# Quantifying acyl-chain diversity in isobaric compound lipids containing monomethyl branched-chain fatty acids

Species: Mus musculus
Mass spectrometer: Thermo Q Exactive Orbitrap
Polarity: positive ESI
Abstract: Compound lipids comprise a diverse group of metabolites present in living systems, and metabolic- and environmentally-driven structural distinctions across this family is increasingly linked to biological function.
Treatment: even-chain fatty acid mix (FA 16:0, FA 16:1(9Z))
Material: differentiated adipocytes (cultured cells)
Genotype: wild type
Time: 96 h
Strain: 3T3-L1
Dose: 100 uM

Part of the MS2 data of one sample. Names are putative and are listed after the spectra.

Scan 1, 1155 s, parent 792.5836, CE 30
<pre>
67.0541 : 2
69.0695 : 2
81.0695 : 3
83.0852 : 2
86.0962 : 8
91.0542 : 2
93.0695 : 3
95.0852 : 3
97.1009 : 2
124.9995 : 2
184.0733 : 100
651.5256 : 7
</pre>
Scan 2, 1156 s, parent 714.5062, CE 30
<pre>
57.0700 : 32 [C4H9+]
67.0541 : 30 [C5H7+]
69.0697 : 17 [C5H9+]
71.0852 : 19 [C5H11+]
79.0539 : 20 [C6H7+]
81.0698 : 28 [C6H9+]
83.0851 : 23 [C6H11+]
85.1009 : 22 [C6H13+]
92.0090 : 82
93.0698 : 23 [C7H9+]
95.0852 : 39 [C7H11+]
107.0854 : 24 [C8H11+]
109.1004 : 17 [C8H13+]
121.1004 : 21 [C9H13+]
131.0853 : 17 [C10H11+]
184.0737 : 47 [C5H15NO4P+]
313.2735 : 100 [C19H37O3+]
573.4885 : 87
</pre>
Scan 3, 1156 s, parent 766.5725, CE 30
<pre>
57.0700 : 5 [C4H9+]
67.0541 : 3
71.0854 : 3
81.0695 : 4
85.1009 : 2
86.0962 : 8 [C5H12N+]
91.0539 : 3
93.0694 : 3
95.0852 : 4
105.0694 : 3
109.1008 : 2
124.9997 : 3
131.0853 : 2
184.0727 : 100 [C5H15NO4P+]
625.5102 : 12
</pre>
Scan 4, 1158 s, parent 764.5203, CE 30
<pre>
57.0700 : 33 [C4H9+]
67.0542 : 24 [C5H7+]
69.0698 : 10 [C5H9+]
71.0854 : 27 [C5H11+]
79.0539 : 22 [C6H7+]
81.0697 : 30 [C6H9+]
83.0852 : 13 [C6H11+]
85.1009 : 19 [C6H13+]
91.0538 : 28 [C7H7+]
93.0698 : 24 [C7H9+]
95.0854 : 36 [C7H11+]
105.0697 : 13 [C8H9+]
109.1008 : 19 [C8H13+]
117.0698 : 13 [C9H9+]
119.0852 : 13 [C9H11+]
131.0854 : 17 [C10H11+]
313.2732 : 13 [C19H37O3+]
623.5034 : 100 [C41H67O4+]
</pre>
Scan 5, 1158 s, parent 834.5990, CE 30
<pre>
86.0962 : 8 [C5H12N+]
124.9994 : 3
184.0727 : 100 [C5H15NO4P+]
</pre>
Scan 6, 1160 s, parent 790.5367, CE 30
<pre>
67.0541 : 37 [C5H7+]
69.0698 : 26 [C5H9+]
79.0539 : 27 [C6H7+]
81.0696 : 44 [C6H9+]
83.0854 : 23 [C6H11+]
91.0539 : 30 [C7H7+]
93.0694 : 37 [C7H9+]
95.0852 : 44 [C7H11+]
97.1008 : 20 [C7H13+]
105.0696 : 21 [C8H9+]
109.1008 : 20 [C8H13+]
117.0695 : 16 [C9H9+]
119.0851 : 19 [C9H11+]
121.1011 : 21 [C9H13+]
131.0851 : 22 [C10H11+]
135.1163 : 16 [C10H15+]
184.0734 : 43 [C5H15NO4P+]
649.5179 : 100 [C43H69O4+]
</pre>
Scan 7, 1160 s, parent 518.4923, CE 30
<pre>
82.0647 : 3
92.0076 : 5
92.0136 : 2
250.2518 : 9 [C17H32N+]
262.2528 : 100 [C18H32N+]
280.2634 : 12 [C18H34NO+]
</pre>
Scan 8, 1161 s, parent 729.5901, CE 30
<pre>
86.0962 : 6 [C5H12N+]
124.9994 : 3
184.0728 : 100 [C5H15NO4P+]
</pre>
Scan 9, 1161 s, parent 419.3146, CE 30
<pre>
57.0700 : 43 [C4H9+]
71.0853 : 87 [C5H11+]
85.1009 : 45 [C6H13+]
92.0080 : 9
119.0897 : 7
149.0226 : 100 [C8H5O3+]
362.6808 : 8
</pre>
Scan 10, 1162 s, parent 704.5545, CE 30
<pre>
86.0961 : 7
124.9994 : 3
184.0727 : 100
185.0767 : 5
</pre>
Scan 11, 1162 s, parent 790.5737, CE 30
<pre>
67.0540 : 2
81.0695 : 2
86.0962 : 8 [C5H12N+]
92.0119 : 3
95.0853 : 3
124.9995 : 4
184.0727 : 100 [C5H15NO4P+]
649.5160 : 5
</pre>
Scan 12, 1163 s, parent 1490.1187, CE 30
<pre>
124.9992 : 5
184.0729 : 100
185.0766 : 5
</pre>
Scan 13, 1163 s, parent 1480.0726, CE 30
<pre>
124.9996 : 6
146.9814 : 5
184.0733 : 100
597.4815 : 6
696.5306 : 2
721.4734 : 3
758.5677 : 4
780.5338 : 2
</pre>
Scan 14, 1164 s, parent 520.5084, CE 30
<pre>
74.0963 : 9 [C4H12N+]
82.0648 : 3
252.2686 : 8 [C17H34N+]
263.2571 : 3
264.2681 : 100 [C18H34N+]
282.2777 : 10 [C18H36NO+]
</pre>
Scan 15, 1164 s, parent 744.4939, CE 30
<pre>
55.0544 : 9 [C4H7+]
72.0806 : 9 [C4H10N+]
81.0698 : 12 [C6H9+]
92.0090 : 15
93.0698 : 9 [C7H9+]
95.0852 : 14 [C7H11+]
97.1013 : 11 [C7H13+]
120.9656 : 36
164.0076 : 44 [C2H8NNaO4P+]
166.1028 : 8
170.0579 : 13
176.9923 : 8 [C3H7NaO5P+]
184.0729 : 100
279.2684 : 8 [C19H35O+]
461.2083 : 10
575.5071 : 21
603.4738 : 15
701.4466 : 12
</pre>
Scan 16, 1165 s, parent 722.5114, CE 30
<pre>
67.0541 : 53
79.0539 : 41
81.0697 : 42
91.0539 : 42 [C7H7+]
93.0697 : 49 [C7H9+]
95.0854 : 39 [C7H11+]
105.0696 : 34 [C8H9+]
107.0853 : 24 [C8H11+]
117.0695 : 32 [C9H9+]
119.0853 : 35 [C9H11+]
121.1010 : 21 [C9H13+]
129.0544 : 21 [C6H9O3+]
131.0850 : 34 [C10H11+]
133.1008 : 21 [C10H13+]
145.1010 : 23 [C11H13+]
266.2825 : 53 [C18H36N+]
359.2561 : 100 [C23H35O3+]
364.2599 : 69 [C18H39NO4P+]
</pre>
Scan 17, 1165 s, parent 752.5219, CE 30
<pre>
57.0700 : 44 [C4H9+]
67.0540 : 25 [C5H7+]
71.0853 : 36 [C5H11+]
79.0539 : 26 [C6H7+]
81.0696 : 33 [C6H9+]
83.0854 : 20 [C6H11+]
85.1010 : 21 [C6H13+]
91.0539 : 24 [C7H7+]
93.0696 : 29 [C7H9+]
95.0854 : 41 [C7H11+]
97.1010 : 18 [C7H13+]
109.1009 : 17 [C8H13+]
117.0700 : 16 [C9H9+]
119.0854 : 17 [C9H11+]
131.0854 : 23 [C10H11+]
159.1164 : 18 [C12H15+]
327.2885 : 100 [C20H39O3+]
611.5000 : 80
</pre>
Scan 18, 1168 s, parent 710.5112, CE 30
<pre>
67.0541 : 31 [C5H7+]
69.0698 : 23 [C5H9+]
79.0540 : 31 [C6H7+]
81.0697 : 41 [C6H9+]
91.0538 : 36 [C7H7+]
93.0696 : 46 [C7H9+]
95.0854 : 46 [C7H11+]
105.0697 : 26 [C8H9+]
107.0851 : 25 [C8H11+]
109.1009 : 23 [C8H13+]
119.0850 : 36 [C9H11+]
121.1008 : 30 [C9H13+]
129.0545 : 24 [C6H9O3+]
133.1011 : 34 [C10H13+]
203.1796 : 24 [C15H23+]
252.2680 : 39 [C17H34N+]
350.2451 : 54 [C17H37NO4P+]
361.2722 : 100 [C23H37O3+]
</pre>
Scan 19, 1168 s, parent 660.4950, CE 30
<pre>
57.0336 : 5 [C3H5O+]
57.0700 : 6 [C4H9+]
67.0543 : 8 [C5H7+]
69.0698 : 9 [C5H9+]
81.0701 : 13 [C6H9+]
83.0855 : 12 [C6H11+]
92.0107 : 21
95.0856 : 13 [C7H11+]
97.1010 : 10 [C7H13+]
107.0854 : 5 [C8H11+]
109.1009 : 7 [C8H13+]
121.1015 : 7 [C9H13+]
123.1165 : 5 [C9H15+]
135.1172 : 11 [C10H15+]
252.2687 : 13 [C17H34N+]
265.2514 : 6 [C18H33O+]
311.2575 : 100 [C19H35O3+]
350.2453 : 17 [C17H37NO4P+]
</pre>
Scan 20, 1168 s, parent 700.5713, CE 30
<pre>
252.2684 : 11 [C17H34N+]
264.2670 : 100 [C18H34N+]
282.2782 : 11 [C18H36NO+]
520.5065 : 4
</pre>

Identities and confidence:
1 (792.5836): Not annotated.
2 (714.5062): The ion is C39H73NO8P+. Likely class: Glycerophospholipids.
3 (766.5725): The ion is C44H81NO7P+.
4 (764.5203): The ion is C43H75NO8P+.
5 (834.5990): Lipid: PC 40:6 (C48H84NO8P, [M+H]+).
6 (790.5367): The ion is C45H77NO8P+.
7 (518.4923): The ion is C34H64NO2+.
8 (729.5901): sphingomyelin; SM 36:2;O2; C41H81N2O6P; [M+H]+.
9 (419.3146): The ion is C26H43O4+. Likely class: Benzene and substituted derivatives.
10 (704.5545): Unassigned.
11 (790.5737): Level 3: PC O-38:7 | C46H80NO7P | [M+H]+.
12 (1490.1187): No annotation.
13 (1480.0726): Unassigned.
14 (520.5084): [M+H-H2O]+ of Cer 18:1;O2/16:0, C34H67NO3 (rule-based lipid annotation).
15 (744.4939): The ion is C41H72NNaO7P+. Another ion of the same compound would help confirm this. (p = 0.96)
16 (722.5114): Level 3: C41H72NO7P | [M+H]+ | PE O-36:6 or isomer.
17 (752.5219): Tentative composition C42H75NO8P+. (p = 0.89)
18 (710.5112): The ion is C40H73NO7P+. (p = 0.99)
19 (660.4950): The ion is C36H71NO7P+. (p = 1.00)
20 (700.5713): Level 3: HexCer 18:1;O2/16:0 | C40H77NO8 | [M+H]+.
